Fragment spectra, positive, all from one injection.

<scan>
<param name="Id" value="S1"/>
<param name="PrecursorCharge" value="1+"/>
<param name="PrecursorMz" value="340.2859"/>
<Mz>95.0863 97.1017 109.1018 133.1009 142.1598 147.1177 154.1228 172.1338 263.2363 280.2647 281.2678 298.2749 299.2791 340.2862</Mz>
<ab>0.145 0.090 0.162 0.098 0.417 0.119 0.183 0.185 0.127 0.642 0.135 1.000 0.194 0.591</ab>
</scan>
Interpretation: Likely formula C20H37NO3 ([M+H]+, ion C20H38NO3+). Class: Fatty Acyls. Estimated probability 0.78. Eluted at 5.6 min.
Annotated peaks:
95.0863 = C7H11+
97.1017 = C7H13+
109.1018 = C8H13+
133.1009 = C10H13+
142.1598 = C9H20N+
147.1177 = C11H15+
154.1228 = C9H16NO+
172.1338 = C9H18NO2+
280.2647 = C18H34NO+ loss of C2H4O2
298.2749 = C18H36NO2+ loss of C2H2O
340.2862 = C20H38NO3+ (precursor)

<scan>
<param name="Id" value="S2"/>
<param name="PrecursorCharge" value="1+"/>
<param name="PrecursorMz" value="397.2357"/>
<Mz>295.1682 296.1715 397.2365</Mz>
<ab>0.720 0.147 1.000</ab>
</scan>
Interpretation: Composition C23H34NaO4+; not identified further. This ion alone may not settle the call. Estimated probability 0.98. Eluted at 5.7 min.
Annotated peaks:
295.1682 = C18H24NaO2+
397.2365 = C23H34NaO4+ (precursor)

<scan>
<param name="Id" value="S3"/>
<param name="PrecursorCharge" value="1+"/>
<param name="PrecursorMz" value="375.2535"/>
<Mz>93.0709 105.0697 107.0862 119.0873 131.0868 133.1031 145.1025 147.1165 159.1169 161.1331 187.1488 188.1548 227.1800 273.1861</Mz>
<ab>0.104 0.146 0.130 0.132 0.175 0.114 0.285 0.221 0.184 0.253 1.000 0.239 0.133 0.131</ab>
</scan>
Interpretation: Composition C23H35O4+; not identified further. Estimated probability 1.00. Eluted at 5.7 min.
Candidates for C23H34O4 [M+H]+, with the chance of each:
Rostafuroxin, CC12CCC(O)CC1CCC1C2CCC2(C)C(O)(c3ccoc3)CCC12O (0.25)
other (0.75)
Annotated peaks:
93.0709 = C7H9+
105.0697 = C8H9+
107.0862 = C8H11+
131.0868 = C10H11+
145.1025 = C11H13+
147.1165 = C11H15+
159.1169 = C12H15+
161.1331 = C12H17+
187.1488 = C14H19+
227.1800 = C17H23+
273.1861 = C18H25O2+

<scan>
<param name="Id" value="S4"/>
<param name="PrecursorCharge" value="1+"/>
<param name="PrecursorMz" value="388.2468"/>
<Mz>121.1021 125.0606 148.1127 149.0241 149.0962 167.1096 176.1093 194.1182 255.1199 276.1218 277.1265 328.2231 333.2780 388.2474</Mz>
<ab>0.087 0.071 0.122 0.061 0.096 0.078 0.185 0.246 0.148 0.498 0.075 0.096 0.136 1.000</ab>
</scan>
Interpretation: Composition C21H35NNaO4+; not identified further. This ion alone may not settle the call. Estimated probability 0.95. Eluted at 5.8 min.
Annotated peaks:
121.1021 = C9H13+
125.0606 = C7H9O2+
148.1127 = C10H14N+
149.0241 = C8H5O3+
149.0962 = C10H13O+
194.1182 = C11H16NO2+
276.1218 = C13H19NNaO4+
388.2474 = C21H35NNaO4+ (precursor)

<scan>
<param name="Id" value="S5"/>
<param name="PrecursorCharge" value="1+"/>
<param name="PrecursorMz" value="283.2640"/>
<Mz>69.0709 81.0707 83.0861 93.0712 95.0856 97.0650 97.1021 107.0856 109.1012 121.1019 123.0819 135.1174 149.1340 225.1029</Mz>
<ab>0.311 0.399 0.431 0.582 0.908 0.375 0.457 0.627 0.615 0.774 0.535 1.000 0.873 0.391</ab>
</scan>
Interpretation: Composition C18H35O2+; not identified further. Estimated probability 1.00. Eluted at 6.3 min.
Annotated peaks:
69.0709 = C5H9+
81.0707 = C6H9+
83.0861 = C6H11+
93.0712 = C7H9+
95.0856 = C7H11+
97.0650 = C6H9O+
97.1021 = C7H13+
107.0856 = C8H11+
109.1012 = C8H13+
121.1019 = C9H13+
123.0819 = C8H11O+
135.1174 = C10H15+
149.1340 = C11H17+

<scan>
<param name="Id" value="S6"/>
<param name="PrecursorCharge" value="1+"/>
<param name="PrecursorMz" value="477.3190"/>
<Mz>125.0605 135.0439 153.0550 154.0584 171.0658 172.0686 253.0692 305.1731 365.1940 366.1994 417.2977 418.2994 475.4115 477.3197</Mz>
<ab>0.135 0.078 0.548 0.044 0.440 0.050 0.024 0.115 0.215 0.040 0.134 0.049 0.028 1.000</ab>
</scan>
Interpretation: Likely formula C26H46O6 ([M+Na]+, ion C26H46NaO6+). Estimated probability 0.90. Eluted at 6.7 min.
Candidates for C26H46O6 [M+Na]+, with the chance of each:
CCCCC(CC)COC(=O)C1CCC(OC(C)=O)CC1C(=O)OCC(CC)CCCC (in silico) (0.06)
CCCCC(CC)COC(=O)C1CC(OC(C)=O)CC(C(=O)OCC(CC)CCCC)C1 (in silico) (0.04)
other (0.90)
Annotated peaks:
125.0605 = C7H9O2+
135.0439 = C8H7O2+
153.0550 = C8H9O3+
171.0658 = C8H11O4+
253.0692 = C10H14NaO6+
305.1731 = C16H26NaO4+
365.1940 = C18H30NaO6+
477.3197 = C26H46NaO6+ (precursor)

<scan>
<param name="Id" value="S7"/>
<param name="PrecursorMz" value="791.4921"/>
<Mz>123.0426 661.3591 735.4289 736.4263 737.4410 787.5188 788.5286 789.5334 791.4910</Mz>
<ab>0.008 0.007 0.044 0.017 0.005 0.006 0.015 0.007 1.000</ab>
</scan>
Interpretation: Unassigned. Eluted at 7.1 min.

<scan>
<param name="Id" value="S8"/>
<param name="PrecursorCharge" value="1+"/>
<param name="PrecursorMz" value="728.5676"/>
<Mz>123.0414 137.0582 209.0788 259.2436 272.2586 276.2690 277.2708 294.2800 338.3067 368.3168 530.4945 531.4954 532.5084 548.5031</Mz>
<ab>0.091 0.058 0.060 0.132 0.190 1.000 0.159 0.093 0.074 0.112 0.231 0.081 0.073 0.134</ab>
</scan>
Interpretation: Likely formula C41H77NO9 ([M+H]+, ion C41H78NO9+). Class: Sphingolipids. Estimated probability 0.91. Eluted at 7.2 min.
Annotated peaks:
259.2436 = C19H31+
276.2690 = C19H34N+
294.2800 = C19H36NO+
338.3067 = C21H40NO2+
368.3168 = C22H42NO3+
530.4945 = C35H64NO2+

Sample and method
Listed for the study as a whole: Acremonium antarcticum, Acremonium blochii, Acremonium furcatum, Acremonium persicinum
Mass spectrometer: impact HD
Preparation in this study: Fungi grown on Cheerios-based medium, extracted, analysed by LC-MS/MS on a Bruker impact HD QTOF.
Method: LC-MS/MS, Bruker impact HD
Medium: Cheerios-based medium
Title: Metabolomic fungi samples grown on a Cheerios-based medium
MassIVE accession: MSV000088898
